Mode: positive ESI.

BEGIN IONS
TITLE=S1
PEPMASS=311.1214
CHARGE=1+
70.0654 48 C4H8N+
84.0809 20 C5H10N+
110.0714 14
116.0706 13 C5H10NO2+
120.0808 22 C8H10N+
150.0776 15
177.1023 15 C10H13N2O+
194.0424 29 C7H9NNaO4+
213.1233 34 C10H17N2O3+
311.1215 100 C12H20N2NaO6+ precursor
END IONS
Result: C12H20N2NaO6+; most likely C12H20N2O6 as [M+Na]+. No structure assigned. Likely class: Carboxylic acids and derivatives. This ion alone may not settle the call. RT = 37 s

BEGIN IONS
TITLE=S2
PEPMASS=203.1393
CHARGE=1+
69.0702 12 C5H9+
86.0966 84 C5H12N+
100.0393 22 C4H6NO2+
112.0757 7 C6H10NO+
132.1019 100 C6H14NO2+
133.1054 7
157.1335 15 C8H17N2O+
158.0812 7 C7H12NO3+
168.1019 6 C9H14NO2+
186.1125 27 C9H16NO3+
END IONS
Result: The ion is C9H19N2O3+. RT = 38 s

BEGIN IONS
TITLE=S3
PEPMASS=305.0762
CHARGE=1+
86.0965 20
116.0494 13 C8H6N+
144.0444 30 C9H6NO+
172.0394 100 C10H6NO2+
173.0428 12
189.0657 10 C10H9N2O2+
190.0499 49 C10H8NO3+
199.0502 14 C11H7N2O2+
215.0818 19 C12H11N2O2+
305.0765 72 C14H13N2O6+ precursor
END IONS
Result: The ion is C14H13N2O6+. RT = 38 s

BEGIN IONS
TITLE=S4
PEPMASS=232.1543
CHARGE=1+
60.0812 12 C3H10N+
74.0603 5
85.0285 100 C4H5O2+
86.0318 4
86.0965 22
173.0809 17 C8H13O4+
232.1543 36 C11H22NO4+ precursor
END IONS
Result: Lipid CAR 4:0 (C11H21NO4, [M+H]+), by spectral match. (acylcarnitine). RT = 41 s

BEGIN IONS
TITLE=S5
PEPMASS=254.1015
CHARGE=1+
69.0702 5 C5H9+
70.0655 7 C4H8N+
84.0809 16 C5H10N+
112.0393 9 C5H6NO2+
140.0342 100 C6H6NO3+
141.0379 6
148.1121 36 C10H14N+
175.1230 21
237.1228 3
254.0996 19 C12H16NO5+ precursor
END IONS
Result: C12H16NO5+; most likely C12H15NO5 as [M+H]+. No structure assigned. RT = 42 s

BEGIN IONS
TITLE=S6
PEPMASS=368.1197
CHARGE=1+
117.0546 8 C5H9O3+
136.0617 10 C5H6N5+
162.0775 12 C7H8N5+
188.0566 6 C8H6N5O+
192.0515 6
206.0672 7 C8H8N5O2+
234.0621 10
252.0726 100 C9H10N5O4+
253.0753 12
368.1203 4 C14H18N5O7+ precursor
END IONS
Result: C14H18N5O7+; most likely C14H17N5O7 as [M+H]+. No structure assigned. Likely class: Purine nucleosides. RT = 43 s.
Structure candidates for C14H17N5O7 [M+H]+, most likely first: O=C(O)CC(Nc1ncnc2c1ncn2C1CC(O)C(CO)O1)C(=O)O (in silico) (0.21) | other (0.79)

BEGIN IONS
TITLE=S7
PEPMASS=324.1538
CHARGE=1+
60.0561 18
70.0654 93 C4H8N+
84.0445 18 C4H6NO+
84.0809 15 C5H10N+
116.0706 100 C5H10NO2+
172.0393 14 C10H6NO2+
181.0971 58 C9H13N2O2+
209.0922 32 C10H13N2O3+
305.0763 14
324.1515 15
END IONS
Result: C15H22N3O5+; most likely C15H21N3O5 as [M+H]+. No structure assigned. RT = 43 s.
Structure candidates, most likely first: O=C1CCC(C(=O)N2CCCC2C(=O)N2CCCC2C(=O)O)N1 as [M+H]+ (in silico) (0.23) | Glu-Pro-Pro, NC(CCC(=O)O)C(=O)N1CCCC1C(=O)N1CCCC1C(=O)O as [M+H-H2O]+ (0.05) | other (0.72)

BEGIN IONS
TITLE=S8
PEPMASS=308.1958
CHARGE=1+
84.0809 41 C5H10N+
86.0966 9 C5H12N+
98.0964 7 C6H12N+
126.0913 10 C7H12NO+
130.0863 29 C6H12NO2+
137.1074 18 C8H13N2+
146.0599 7 C9H8NO+
219.9696 7
236.9720 10
308.1958 100 C16H26N3O3+ precursor
END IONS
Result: The ion is C16H26N3O3+. Likely class: Carboxylic acids and derivatives. RT = 43 s.
Structure candidates for C16H25N3O3 [M+H]+, most likely first: CC(=O)NC(CCCCn1c(C)nc2c1CCCC2)C(=O)O (in silico) (0.09) | CC(=O)NC(CCCCn1ccnc1C1CCCC1)C(=O)O (in silico) (0.04) | other (0.87)

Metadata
Organism or sample type: Mus musculus
Instrument: Q Exactive
Preparation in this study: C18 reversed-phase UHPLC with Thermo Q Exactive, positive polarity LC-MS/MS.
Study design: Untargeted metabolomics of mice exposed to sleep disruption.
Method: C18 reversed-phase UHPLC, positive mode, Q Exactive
Treatment: sleep disruption (group not specified)
Strain: C57BL/6N
Project: ONR MouseStudy
MassIVE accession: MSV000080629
